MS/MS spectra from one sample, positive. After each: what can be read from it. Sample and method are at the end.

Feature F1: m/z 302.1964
97.0649; 189 = C6H9O+
113.0599; 187 = C6H9O2+
121.1014; 124
123.0806; 626
139.0755; 129 = C8H11O2+
141.0911; 591 = C8H13O2+
179.1070; 136
181.1225; 277 = C11H17O2+
203.1434; 136 = C14H19O+ (loss of CH9NO4)
209.1174; 358 = C12H17O3+ (loss of C3H11NO2)
221.1537; 197 = C14H21O2+ (loss of CH7NO3)
227.1281; 999 = C12H19O4+ (loss of C3H9NO)
231.1381; 166 = C15H19O2+ (loss of H9NO3)
235.1332; 156 = C14H19O3+ (loss of CH9NO2)
239.1281; 170 = C13H19O4+ (loss of C2H9NO)
249.1489; 371 = C15H21O3+ (loss of 2 H2O + NH3)
267.1594; 350 = C15H23O4+ (loss of H2O + NH3)
285.1695; 171 = C15H25O5+ (loss of NH3)
Interpretation: The ion is C15H28NO5+. Elutes at 387 s.

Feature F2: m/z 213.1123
75.0444; 229 = C3H7O2+
83.0494; 176 = C5H7O+
93.0700; 497 = C7H9+
97.0649; 424 = C6H9O+
107.0856; 446 = C8H11+
109.0650; 475 = C7H9O+
111.0806; 545 = C7H11O+
115.0755; 460 = C6H11O2+ (loss of C5H6O2)
121.0650; 177 = C8H9O+ (loss of C3H8O3)
121.1013; 198
127.0755; 378 = C7H11O2+ (loss of C4H6O2)
135.0806; 626 = C9H11O+ (loss of C2H6O3)
137.0963; 182
153.0912; 387 = C9H13O2+ (loss of C2H4O2)
155.0704; 999 = C8H11O3+ (loss of C3H6O)
163.0755; 635 = C10H11O2+ (loss of CH6O2)
181.0861; 431 = C10H13O3+ (loss of CH4O)
199.0967; 264 = C10H15O4+ (loss of CH2)
Interpretation: The ion is C11H17O4+. Elutes at 387 s.

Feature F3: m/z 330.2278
97.0649; 243 = C6H9O+
109.0650; 400 = C7H9O+
109.1013; 179 = C8H13+
111.0441; 188 = C6H7O2+
111.0805; 210 = C7H11O+
113.0600; 227 = C6H9O2+
115.0753; 175 = C6H11O2+
123.0806; 333
169.0861; 999 = C9H13O3+
185.0808; 189 = C9H13O4+
235.1332; 224 = C14H19O3+ (loss of C3H13NO2)
249.1481; 202 = C15H21O3+ (loss of C2H11NO2)
263.1278; 276
267.1592; 213 = C15H23O4+ (loss of C2H9NO)
277.1797; 201 = C17H25O3+ (loss of 2 H2O + NH3)
281.1388; 271
295.1541; 291
313.1649; 250
Interpretation: Likely formula C17H28O5 ([M+NH4]+, ion C17H32NO5+). Elutes at 382 s.

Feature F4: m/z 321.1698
101.0234; 49 = C4H5O3+
109.0649; 52 = C7H9O+
113.0598; 68 = C6H9O2+
123.0807; 74
135.0806; 59 = C9H11O+
151.0758; 146 = C9H11O2+
153.0914; 57 = C9H13O2+
165.0908; 58 = C10H13O2+
175.1118; 58 = C12H15O+
189.1278; 80 = C13H17O+
191.1434; 58 = C13H19O+
207.1382; 175 = C13H19O2+
235.1331; 190 = C14H19O3+ (loss of C4H6O2)
243.1389; 68 = C16H19O2+ (loss of C2H6O3)
247.0968; 51 = C14H15O4+ (loss of C4H10O)
285.1488; 57 = C18H21O3+ (loss of 2 H2O)
303.1596; 204 = C18H23O4+ (loss of H2O)
321.1689; 999 = C18H25O5+ precursor
Interpretation: The ion is C18H25O5+. Elutes at 380 s.

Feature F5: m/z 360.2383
97.0650; 459 = C6H9O+
99.0442; 544 = C5H7O2+
101.0599; 338 = C5H9O2+
109.1014; 386 = C8H13+
111.0807; 204 = C7H11O+
113.0598; 630 = C6H9O2+
115.0756; 356 = C6H11O2+
121.1014; 205
123.0806; 999
139.0757; 248 = C8H11O2+
141.0912; 602 = C8H13O2+
153.0911; 205 = C9H13O2+
169.1223; 298 = C10H17O2+
251.1646; 393 = C15H23O3+
269.1752; 379 = C15H25O4+ (loss of C3H9NO2)
285.1699; 215 = C15H25O5+ (loss of C3H9NO)
307.1907; 217 = C18H27O4+ (loss of 2 H2O + NH3)
325.2015; 258 = C18H29O5+ (loss of H2O + NH3)
Interpretation: The ion is C18H34NO6+. Elutes at 381 s.

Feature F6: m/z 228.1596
85.0650; 42 = C5H9O+
107.0856; 65 = C8H11+
109.0649; 67 = C7H9O+
109.1013; 41 = C8H13+
113.0598; 999 = C6H9O2+
119.0857; 103 = C9H11+
121.1012; 44
123.0805; 101
123.1169; 78 = C9H15+
133.1013; 31
135.0805; 137 = C9H11O+ (loss of C3H11NO2)
147.1169; 382 = C11H15+ (loss of CH7NO3)
149.1326; 29
151.1119; 699 = C10H15O+ (loss of C2H7NO2)
165.1277; 73 = C11H17O+ (loss of CH5NO2)
175.1119; 131 = C12H15O+ (loss of 2 H2O + NH3)
193.1225; 398 = C12H17O2+ (loss of H2O + NH3)
211.1331; 376 = C12H19O3+ (loss of NH3)
Interpretation: The ion is C12H22NO3+. Elutes at 378 s.

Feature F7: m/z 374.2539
97.0649; 297 = C6H9O+
101.0598; 212 = C5H9O2+
109.1014; 249 = C8H13+
111.0805; 699 = C7H11O+
113.0598; 999 = C6H9O2+
115.0753; 256 = C6H11O2+
123.0806; 468
125.0963; 478 = C8H13O+
139.0756; 232 = C8H11O2+
147.1169; 420 = C11H15+
151.1120; 217 = C10H15O+
153.0913; 484 = C9H13O2+
169.0863; 334 = C9H13O3+
171.1019; 500 = C9H15O3+
193.1224; 221 = C12H17O2+
211.1326; 366 = C12H19O3+
303.1959; 222 = C19H27O3+ (loss of H9NO3)
321.2065; 379 = C19H29O4+ (loss of 2 H2O + NH3)
Interpretation: Likely formula C19H32O6 ([M+NH4]+, ion C19H36NO6+). Elutes at 392 s.

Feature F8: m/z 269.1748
83.0493; 125 = C5H7O+
97.0649; 277 = C6H9O+
101.0597; 39
107.0857; 40
109.1014; 65 = C8H13+
111.0442; 41 = C6H7O2+
115.0755; 999 = C6H11O2+
121.1012; 42
123.0805; 49
133.1013; 45
139.0755; 98 = C8H11O2+
167.0340; 37
191.1068; 48 = C12H15O2+ (loss of C3H10O2)
209.0811; 193
209.1160; 39
233.1537; 37
237.0760; 110
251.1641; 39
Interpretation: The ion is C15H25O4+. Elutes at 389 s.

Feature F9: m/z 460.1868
97.0649; 53 = C6H9O+
120.0810; 111 = C8H10N+
123.0805; 72
146.0602; 297 = C9H8NO+
148.0758; 550 = C9H10NO+
227.1181; 163 = C14H15N2O+
253.1337; 134 = C16H17N2O+
255.1132; 168 = C15H15N2O2+
265.0974; 70 = C16H13N2O2+
267.1133; 62 = C16H15N2O2+
279.1127; 173 = C17H15N2O2+
281.1288; 999 = C17H17N2O2+
307.1082; 100 = C18H15N2O3+
372.1713; 100 = C23H22N3O2+ (loss of C3H4O3)
374.1864; 63 = C23H24N3O2+ (loss of C3H2O3)
400.1661; 159 = C24H22N3O3+ (loss of C2H4O2)
414.1809; 155 = C25H24N3O3+ (loss of CH2O2)
442.1768; 183 = C26H24N3O4+ (loss of H2O)
Interpretation: Likely formula C26H25N3O5 ([M+H]+, ion C26H26N3O5+). Class: Benzene and substituted derivatives. Elutes at 390 s.

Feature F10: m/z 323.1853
97.0651; 65 = C6H9O+
109.0649; 80 = C7H9O+
115.0755; 64 = C6H11O2+
121.1015; 65
123.0806; 109
137.0599; 134 = C8H9O2+
151.0755; 194 = C9H11O2+
179.1069; 75 = C11H15O2+
189.1273; 88 = C13H17O+
207.1009; 66 = C12H15O3+
207.1376; 71 = C13H19O2+
219.0997; 63
235.1331; 444 = C14H19O3+ (loss of C4H8O2)
249.1113; 75
263.1642; 64 = C16H23O3+ (loss of C2H4O2)
291.1592; 96 = C17H23O4+ (loss of CH4O)
305.1746; 115 = C18H25O4+ (loss of H2O)
323.1847; 999 = C18H27O5+ precursor
Interpretation: The ion is C18H27O5+. Elutes at 389 s.

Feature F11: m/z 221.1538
105.0702; 300 = C8H9+
109.1013; 689 = C8H13+
119.0857; 410 = C9H11+
123.0806; 319
133.0647; 259 = C9H9O+ (loss of C5H12O)
133.1013; 452
139.0754; 593 = C8H11O2+ (loss of C6H10)
147.0805; 382 = C10H11O+ (loss of C4H10O)
147.1168; 318 = C11H15+ (loss of C3H6O2)
161.0601; 316
161.0963; 724 = C11H13O+ (loss of C3H8O)
163.1120; 285 = C11H15O+ (loss of C3H6O)
175.1120; 362 = C12H15O+ (loss of C2H6O)
179.1070; 270 = C11H15O2+ (loss of C3H6)
189.0550; 258
203.1067; 306
203.1431; 361 = C14H19O+ (loss of H2O)
221.1536; 999 = C14H21O2+ precursor
Interpretation: The ion is C14H21O2+. Elutes at 380 s.

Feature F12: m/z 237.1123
117.0700; 131 = C9H9+
123.0805; 99
131.0857; 158 = C10H11+
141.0700; 92 = C11H9+ (loss of C2H8O4)
145.0650; 957 = C10H9O+ (loss of C3H8O3)
153.0912; 116 = C9H13O2+ (loss of C4H4O2)
159.0807; 754 = C11H11O+ (loss of C2H6O3)
159.1169; 123 = C12H15+ (loss of CH2O4)
163.0755; 62 = C10H11O2+ (loss of C3H6O2)
169.0650; 69 = C12H9O+ (loss of CH8O3)
177.0913; 207 = C11H13O2+ (loss of C2H4O2)
177.1274; 73
187.0756; 999 = C12H11O2+ (loss of CH6O2)
205.0860; 144 = C12H13O3+ (loss of CH4O)
219.1021; 239 = C13H15O3+ (loss of H2O)
219.1371; 97
223.0969; 110 = C12H15O4+ (loss of CH2)
237.1132; 71 = C13H17O4+ precursor
Interpretation: The ion is C13H17O4+. Elutes at 387 s.

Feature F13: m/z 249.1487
83.0858; 198 = C6H11+
105.0700; 216 = C8H9+
119.0857; 275 = C9H11+
123.0805; 235
133.0650; 306 = C9H9O+
145.1015; 188 = C11H13+
147.0806; 322 = C10H11O+
149.0964; 208 = C10H13O+
151.0756; 288 = C9H11O2+ (loss of C6H10O)
159.1171; 210 = C12H15+ (loss of C3H6O3)
175.0756; 386 = C11H11O2+ (loss of C4H10O)
185.1327; 201 = C14H17+ (loss of CH2O2 + H2O)
189.1276; 253 = C13H17O+ (loss of C2H4O2)
193.0861; 999 = C11H13O3+ (loss of C4H8)
195.1171; 327 = C15H15+ (loss of 3 H2O)
213.1276; 860 = C15H17O+ (loss of 2 H2O)
231.1382; 560 = C15H19O2+ (loss of H2O)
249.1478; 977 = C15H21O3+ precursor
Interpretation: The ion is C15H21O3+. Elutes at 391 s.

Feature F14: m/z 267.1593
123.0805; 290
149.0962; 211 = C10H13O+
151.0755; 999 = C9H11O2+
171.1169; 242 = C13H15+ (loss of C2H8O4)
175.0514; 172
175.0753; 182
175.1119; 198 = C12H15O+ (loss of C3H8O3)
189.1276; 733 = C13H17O+ (loss of C2H6O3)
193.0862; 587 = C11H13O3+ (loss of C4H10O)
207.1017; 293 = C12H15O3+ (loss of C3H8O)
207.1380; 236 = C13H19O2+ (loss of C2H4O2)
209.1172; 216 = C12H17O3+ (loss of C3H6O)
211.0967; 281 = C11H15O4+ (loss of C4H8)
217.1227; 497 = C14H17O2+ (loss of CH6O2)
225.0763; 228
235.1326; 190 = C14H19O3+ (loss of CH4O)
249.1486; 657 = C15H21O3+ (loss of H2O)
267.1588; 819 = C15H23O4+ precursor
Interpretation: The ion is C15H23O4+. Elutes at 379 s.

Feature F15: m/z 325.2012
95.0857; 137 = C7H11+
97.0650; 221 = C6H9O+
109.0650; 182 = C7H9O+
111.0805; 132 = C7H11O+
113.0597; 132 = C6H9O2+
115.0756; 155 = C6H11O2+
121.1014; 160
123.0807; 316
137.0963; 196
139.0755; 171 = C8H11O2+
151.0756; 532 = C9H11O2+
163.1124; 128 = C11H15O+
189.1278; 210 = C13H17O+
191.1065; 135 = C12H15O2+
207.1384; 130 = C13H19O2+
251.1646; 126 = C15H23O3+ (loss of C3H6O2)
307.1906; 155 = C18H27O4+ (loss of H2O)
325.2006; 999 = C18H29O5+ precursor
Interpretation: The ion is C18H29O5+. Elutes at 383 s.

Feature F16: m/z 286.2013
83.0494; 234 = C5H7O+
97.0649; 171 = C6H9O+
109.1013; 40 = C8H13+
115.0755; 999 = C6H11O2+
139.0755; 75 = C8H11O2+
141.0912; 33
177.0913; 23
183.1746; 22
191.1069; 42 = C12H15O2+ (loss of C3H13NO2)
211.1331; 198 = C12H19O3+ (loss of C3H9NO)
233.1180; 20
233.1539; 26
237.1121; 23
251.1280; 25
251.1646; 47 = C15H23O3+ (loss of H2O + NH3)
269.1391; 21
269.1747; 31
Interpretation: Likely formula C15H24O4 ([M+NH4]+, ion C15H28NO4+). Elutes at 389 s.

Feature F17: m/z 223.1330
81.0701; 76 = C6H9+
83.0494; 84 = C5H7O+
107.0856; 620 = C8H11+
109.0649; 100 = C7H9O+
121.1012; 152
123.0805; 339
125.0962; 999 = C8H13O+ (loss of C5H6O2)
131.0856; 74 = C10H11+ (loss of C3H8O3)
135.0805; 87 = C9H11O+ (loss of C4H8O2)
139.0755; 114 = C8H11O2+ (loss of C5H8O)
159.0806; 136 = C11H11O+ (loss of C2H8O2)
159.1170; 112 = C12H15+ (loss of CH2O2 + H2O)
163.0755; 83 = C10H11O2+ (loss of C3H8O)
163.1118; 303 = C11H15O+ (loss of C2H4O2)
181.1224; 113 = C11H17O2+ (loss of C2H2O)
187.1118; 135 = C13H15O+ (loss of 2 H2O)
205.1224; 104 = C13H17O2+ (loss of H2O)
223.1328; 195 = C13H19O3+ precursor
Interpretation: The ion is C13H19O3+. Elutes at 394 s.

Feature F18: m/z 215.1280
81.0701; 21
95.0493; 24
95.0856; 105 = C7H11+
109.1013; 671 = C8H13+
113.0598; 272 = C6H9O2+
119.0856; 121 = C9H11+ (loss of C2H8O4)
123.0805; 30
137.0962; 999
155.0706; 26
155.1067; 113 = C9H15O2+ (loss of C2H4O2)
165.0912; 292 = C10H13O2+ (loss of CH6O2)
169.1224; 343 = C10H17O2+ (loss of CH2O2)
179.1068; 52 = C11H15O2+ (loss of 2 H2O)
183.1017; 48 = C10H15O3+ (loss of CH4O)
197.1171; 44 = C11H17O3+ (loss of H2O)
201.1121; 89 = C10H17O4+ (loss of CH2)
Interpretation: The ion is C11H19O4+. Elutes at 392 s.

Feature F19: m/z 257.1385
95.0856; 330 = C7H11+
97.0650; 152 = C6H9O+
109.1013; 394 = C8H13+
123.0806; 186
129.0911; 463 = C7H13O2+
132.0445; 137
137.0963; 920
139.0755; 999 = C8H11O2+
147.0806; 325 = C10H11O+
151.1119; 145 = C10H15O+
161.0963; 388 = C11H13O+ (loss of C2H8O4)
165.0912; 434 = C10H13O2+ (loss of C3H8O3)
179.1069; 794 = C11H15O2+ (loss of C2H6O3)
189.0911; 227 = C12H13O2+ (loss of CH8O3)
197.1174; 213 = C11H17O3+ (loss of C2H4O2)
207.1019; 168 = C12H15O3+ (loss of CH6O2)
239.1281; 330 = C13H19O4+ (loss of H2O)
240.1315; 138
Interpretation: The ion is C13H21O5+. Elutes at 387 s.

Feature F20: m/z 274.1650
95.0857; 214 = C7H11+
97.0649; 160 = C6H9O+
109.1013; 267 = C8H13+
129.0911; 423 = C7H13O2+
137.0963; 734
139.0755; 762 = C8H11O2+
147.0807; 214 = C10H11O+
161.0963; 315 = C11H13O+
165.0913; 473 = C10H13O2+
179.1069; 861 = C11H15O2+ (loss of C2H9NO3)
189.0912; 247 = C12H13O2+ (loss of CH11NO3)
197.1174; 348 = C11H17O3+ (loss of C2H7NO2)
207.1018; 360 = C12H15O3+ (loss of CH9NO2)
211.1329; 136 = C12H19O3+ (loss of CH5NO2)
221.1176; 170 = C13H17O3+ (loss of 2 H2O + NH3)
225.1124; 176 = C12H17O4+ (loss of CH7NO)
239.1281; 999 = C13H19O4+ (loss of H2O + NH3)
257.1386; 367 = C13H21O5+ (loss of NH3)
Interpretation: The ion is C13H24NO5+. Elutes at 389 s.

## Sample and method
Organism or sample type: Pseudo-nitzschia cuspidata
Instrument: Q Exactive
This injection: treatment: jasmonic acid; method: Q Exactive
Project: 220420 PcuspJA EnvMetabOrbi
